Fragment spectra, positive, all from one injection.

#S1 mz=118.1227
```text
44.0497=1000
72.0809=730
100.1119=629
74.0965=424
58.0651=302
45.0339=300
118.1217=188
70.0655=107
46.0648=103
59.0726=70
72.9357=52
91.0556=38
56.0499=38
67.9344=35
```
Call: N,N-Diethylethanolamine, C6H15NO, [M+H]+, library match (level 2). SMILES CCN(CC)CCO. (Organic nitrogen compounds > Organonitrogen compounds). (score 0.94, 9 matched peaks).
Assigned peaks: 44.0497 C2H6N+ (C4H10O lost) | 45.0339 C2H5O+ (C4H11N lost) | 46.0648 C2H8N+ (C4H8O lost) | 56.0499 C3H6N+ (C3H10O lost) | 58.0651 C3H8N+ (C3H8O lost) | 70.0655 C4H8N+ (C2H8O lost) | 72.0809 C4H10N+ (C2H6O lost) | 74.0965 C4H12N+ (C2H4O lost) | 100.1119 C6H14N+ (H2O lost) | 118.1217 precursor

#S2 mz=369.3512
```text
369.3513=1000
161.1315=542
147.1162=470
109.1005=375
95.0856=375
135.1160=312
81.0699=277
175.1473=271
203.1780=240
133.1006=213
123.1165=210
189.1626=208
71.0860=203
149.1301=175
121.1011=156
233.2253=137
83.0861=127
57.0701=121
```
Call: Composition C27H45+; not identified further.
Assigned peaks: 57.0701 C4H9+ | 71.0860 C5H11+ | 81.0699 C6H9+ | 83.0861 C6H11+ | 95.0856 C7H11+ | 109.1005 C8H13+ | 121.1011 C9H13+ | 123.1165 C9H15+ | 133.1006 C10H13+ | 135.1160 C10H15+ | 147.1162 C11H15+ | 161.1315 C12H17+ | 175.1473 C13H19+ | 189.1626 C14H21+ | 203.1780 C15H23+ | 233.2253 C17H29+ | 369.3513 precursor

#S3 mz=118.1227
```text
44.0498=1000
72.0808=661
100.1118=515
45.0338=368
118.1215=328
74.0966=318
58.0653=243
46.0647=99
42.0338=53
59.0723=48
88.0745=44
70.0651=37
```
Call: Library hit: N,N-Diethylethanolamine; C6H15NO; [M+H]+; CCN(CC)CCO. (Organic nitrogen compounds > Organonitrogen compounds). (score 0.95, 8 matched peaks).
Assigned peaks: 44.0498 C2H6N+ (C4H10O lost) | 45.0338 C2H5O+ (C4H11N lost) | 46.0647 C2H8N+ (C4H8O lost) | 58.0653 C3H8N+ (C3H8O lost) | 70.0651 C4H8N+ (C2H8O lost) | 72.0808 C4H10N+ (C2H6O lost) | 74.0966 C4H12N+ (C2H4O lost) | 100.1118 C6H14N+ (H2O lost) | 118.1215 precursor

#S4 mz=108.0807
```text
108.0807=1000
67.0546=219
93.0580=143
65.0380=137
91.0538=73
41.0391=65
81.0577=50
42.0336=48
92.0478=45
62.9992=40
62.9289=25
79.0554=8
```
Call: Composition C7H10N+; not identified further. Likely class: Pyridines and derivatives.
Assigned peaks: 41.0391 C3H5+ (C4H5N lost) | 42.0336 C2H4N+ (C5H6 lost) | 65.0380 C5H5+ (C2H5N lost) | 67.0546 C5H7+ (C2H3N lost) | 91.0538 C7H7+ (NH3 lost) | 93.0580 C6H7N+• | 108.0807 precursor

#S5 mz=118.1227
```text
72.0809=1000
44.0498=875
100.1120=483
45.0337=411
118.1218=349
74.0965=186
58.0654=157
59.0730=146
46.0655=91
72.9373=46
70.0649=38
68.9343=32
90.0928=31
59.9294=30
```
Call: [M+H]+ of N,N-Diethylethanolamine (C6H15NO); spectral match. C(C)N(CC)CCO. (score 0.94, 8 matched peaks).
Assigned peaks: 44.0498 C2H6N+ (C4H10O lost) | 45.0337 C2H5O+ (C4H11N lost) | 46.0655 C2H8N+ (C4H8O lost) | 58.0654 C3H8N+ (C3H8O lost) | 70.0649 C4H8N+ (C2H8O lost) | 72.0809 C4H10N+ (C2H6O lost) | 74.0965 C4H12N+ (C2H4O lost) | 100.1120 C6H14N+ (H2O lost) | 118.1218 precursor

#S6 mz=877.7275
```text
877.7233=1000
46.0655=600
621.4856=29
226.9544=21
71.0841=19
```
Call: Unknown.

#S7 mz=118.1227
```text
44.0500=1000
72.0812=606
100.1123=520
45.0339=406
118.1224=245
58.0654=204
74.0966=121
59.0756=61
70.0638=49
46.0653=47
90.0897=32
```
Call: N,N-Diethylethanolamine, C6H15NO, [M+H]+, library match (level 2). SMILES CCN(CC)CCO. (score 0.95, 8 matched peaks).
Assigned peaks: 44.0500 C2H6N+ (C4H10O lost) | 45.0339 C2H5O+ (C4H11N lost) | 46.0653 C2H8N+ (C4H8O lost) | 58.0654 C3H8N+ (C3H8O lost) | 72.0812 C4H10N+ (C2H6O lost) | 74.0966 C4H12N+ (C2H4O lost) | 100.1123 C6H14N+ (H2O lost) | 118.1224 precursor

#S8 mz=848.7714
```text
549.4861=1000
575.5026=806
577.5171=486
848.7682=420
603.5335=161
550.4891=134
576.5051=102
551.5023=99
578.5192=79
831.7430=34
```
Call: triacylglycerol; TG 50:2; C53H98O6; [M+NH4]+. Sum composition; the individual chains are not resolved.
Assigned peaks: 549.4861 C35H65O4+ | 551.5023 C35H67O4+ | 575.5026 C37H67O4+ | 577.5171 C37H69O4+ | 603.5335 C39H71O4+ | 848.7682 precursor

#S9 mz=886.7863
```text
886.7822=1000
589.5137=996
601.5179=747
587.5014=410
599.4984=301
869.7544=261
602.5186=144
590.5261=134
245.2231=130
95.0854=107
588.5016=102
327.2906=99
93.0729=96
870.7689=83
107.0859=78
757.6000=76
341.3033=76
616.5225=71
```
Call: [M+NH4]+ of TG 53:4, C56H100O6 (rule-based lipid annotation). Sum composition; the individual chains are not resolved.
Assigned peaks: 95.0854 C7H11+ | 107.0859 C8H11+ | 341.3033 C21H41O3+ | 587.5014 C38H67O4+ | 590.5261 C38H70O4+• | 601.5179 C39H69O4+ | 869.7544 C56H101O6+ (NH3 lost) | 886.7822 precursor

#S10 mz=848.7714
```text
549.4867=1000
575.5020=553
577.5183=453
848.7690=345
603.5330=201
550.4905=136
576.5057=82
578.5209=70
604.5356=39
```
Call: Level 3: TG 50:2 | C53H98O6 | [M+NH4]+. Only the total of carbons and double bonds is known.
Assigned peaks: 549.4867 C35H65O4+ | 575.5020 C37H67O4+ | 577.5183 C37H69O4+ | 603.5330 C39H71O4+ | 848.7690 precursor

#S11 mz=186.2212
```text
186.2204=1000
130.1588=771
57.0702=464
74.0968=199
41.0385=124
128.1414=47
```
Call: Neutral formula C12H27N ([M+H]+); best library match Tributylamine, SMILES CCCCN(CCCC)CCCC. A positional isomer or stereoisomer could give the same spectrum. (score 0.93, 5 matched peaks).
Assigned peaks: 57.0702 C4H9+ | 74.0968 C4H12N+ | 130.1588 C8H20N+ (C4H8 lost) | 186.2204 precursor

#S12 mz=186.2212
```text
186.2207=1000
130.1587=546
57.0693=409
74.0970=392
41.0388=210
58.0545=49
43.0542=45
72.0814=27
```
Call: Composition C12H28N+; not identified further. Likely class: Organonitrogen compounds.
Assigned peaks: 41.0388 C3H5+ | 43.0542 C3H7+ | 57.0693 C4H9+ | 72.0814 C4H10N+ | 74.0970 C4H12N+ | 130.1587 C8H20N+ (C4H8 lost) | 186.2207 precursor

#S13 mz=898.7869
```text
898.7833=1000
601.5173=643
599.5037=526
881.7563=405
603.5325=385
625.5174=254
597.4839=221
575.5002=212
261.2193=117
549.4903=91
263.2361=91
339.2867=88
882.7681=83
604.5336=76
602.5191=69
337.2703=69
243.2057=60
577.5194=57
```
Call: [M+NH4]+ of TG 54:5, C57H100O6 (rule-based lipid annotation).
Assigned peaks: 263.2361 C18H31O+ | 549.4903 C38H63NO+• | 575.5002 C37H67O4+ | 577.5194 C37H69O4+ | 597.4839 C39H65O4+ | 599.5037 C39H67O4+ | 601.5173 C39H69O4+ | 603.5325 C39H71O4+ | 625.5174 C41H69O4+ | 881.7563 C57H101O6+ (NH3 lost) | 882.7681 C57H102O6+• | 898.7833 precursor

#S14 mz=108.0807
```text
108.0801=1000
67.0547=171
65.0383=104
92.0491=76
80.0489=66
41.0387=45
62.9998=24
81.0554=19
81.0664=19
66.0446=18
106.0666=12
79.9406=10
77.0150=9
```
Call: Formula C7H9N, ion [M+H]+. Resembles 2,6-Dimethylpyridine (Cc1cccc(C)n1) but not peak for peak; possibly an isomer. Compound class: Organoheterocyclic compounds / Pyridines and derivatives. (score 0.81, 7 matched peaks).
Assigned peaks: 41.0387 C3H5+ (C4H5N lost) | 65.0383 C5H5+ (C2H5N lost) | 67.0547 C5H7+ (C2H3N lost) | 80.0489 C5H6N+ (C2H4 lost) | 92.0491 C6H6N+ (CH4 lost) | 108.0801 precursor

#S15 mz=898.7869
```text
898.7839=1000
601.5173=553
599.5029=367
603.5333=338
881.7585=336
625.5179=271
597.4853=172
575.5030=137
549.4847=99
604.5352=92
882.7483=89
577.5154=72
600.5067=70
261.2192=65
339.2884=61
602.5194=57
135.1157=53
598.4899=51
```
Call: Lipid: TG 54:5 (C57H100O6, [M+NH4]+).
Assigned peaks: 135.1157 C10H15+ | 339.2884 C21H39O3+ | 549.4847 C35H65O4+ | 575.5030 C37H67O4+ | 577.5154 C37H69O4+ | 597.4853 C39H65O4+ | 599.5029 C39H67O4+ | 601.5173 C39H69O4+ | 603.5333 C39H71O4+ | 625.5179 C41H69O4+ | 881.7585 C57H101O6+ (NH3 lost) | 898.7839 precursor

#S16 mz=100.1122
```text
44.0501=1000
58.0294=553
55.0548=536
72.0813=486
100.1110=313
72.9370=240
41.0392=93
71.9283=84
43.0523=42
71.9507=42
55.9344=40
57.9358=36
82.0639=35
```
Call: Ion C6H14N+, likely [M+H]+ of C6H13N; structure open.
Possible structures for C6H13N [M+H]+ (probability): CC1CCCCN1 (13%) | Cyclohexylamine, NC1CCCCC1 (6%) | 2,5-dimethylpyrrolidine, CC1CCC(C)N1 (3%) | not listed (78%)
Assigned peaks: 41.0392 C3H5+ (C3H9N lost) | 44.0501 C2H6N+ (C4H8 lost) | 55.0548 C4H7+ (C2H7N lost) | 72.0813 C4H10N+ (C2H4 lost) | 100.1110 precursor

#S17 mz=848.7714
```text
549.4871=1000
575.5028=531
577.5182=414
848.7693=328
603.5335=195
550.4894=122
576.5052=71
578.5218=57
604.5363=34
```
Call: Level 3: TG 50:2 | C53H98O6 | [M+NH4]+. Only the total of carbons and double bonds is known.
Assigned peaks: 549.4871 C35H65O4+ | 575.5028 C37H67O4+ | 577.5182 C37H69O4+ | 603.5335 C39H71O4+ | 848.7693 precursor

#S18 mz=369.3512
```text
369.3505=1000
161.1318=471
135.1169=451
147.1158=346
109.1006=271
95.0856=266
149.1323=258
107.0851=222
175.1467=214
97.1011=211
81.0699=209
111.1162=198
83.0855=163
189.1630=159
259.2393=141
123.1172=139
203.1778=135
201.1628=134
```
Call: Composition C27H45+; not identified further. Likely class: Steroids and steroid derivatives.
Assigned peaks: 81.0699 C6H9+ | 83.0855 C6H11+ | 95.0856 C7H11+ | 97.1011 C7H13+ | 107.0851 C8H11+ | 109.1006 C8H13+ | 111.1162 C8H15+ | 123.1172 C9H15+ | 135.1169 C10H15+ | 147.1158 C11H15+ | 149.1323 C11H17+ | 161.1318 C12H17+ | 189.1630 C14H21+ | 201.1628 C15H21+ | 369.3505 precursor

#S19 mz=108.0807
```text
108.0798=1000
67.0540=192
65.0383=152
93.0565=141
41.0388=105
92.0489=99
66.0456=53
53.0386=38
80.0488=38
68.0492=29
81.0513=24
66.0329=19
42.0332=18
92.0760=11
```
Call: Level 2: 2,6-Dimethylpyridine | C7H9N | [M+H]+ | Cc1cccc(C)n1 A positional isomer or stereoisomer could give the same spectrum. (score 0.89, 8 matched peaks).
Assigned peaks: 41.0388 C3H5+ (C4H5N lost) | 42.0332 C2H4N+ (C5H6 lost) | 65.0383 C5H5+ (C2H5N lost) | 67.0540 C5H7+ (C2H3N lost) | 80.0488 C5H6N+ (C2H4 lost) | 92.0489 C6H6N+ (CH4 lost) | 93.0565 C6H7N+• | 108.0798 precursor

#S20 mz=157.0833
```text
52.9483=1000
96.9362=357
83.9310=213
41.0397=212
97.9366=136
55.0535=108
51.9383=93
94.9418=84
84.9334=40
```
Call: Not annotated.

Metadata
Species: Homo sapiens
Mass spectrometer: 6545 Q-TOF LC/MS
Dataset: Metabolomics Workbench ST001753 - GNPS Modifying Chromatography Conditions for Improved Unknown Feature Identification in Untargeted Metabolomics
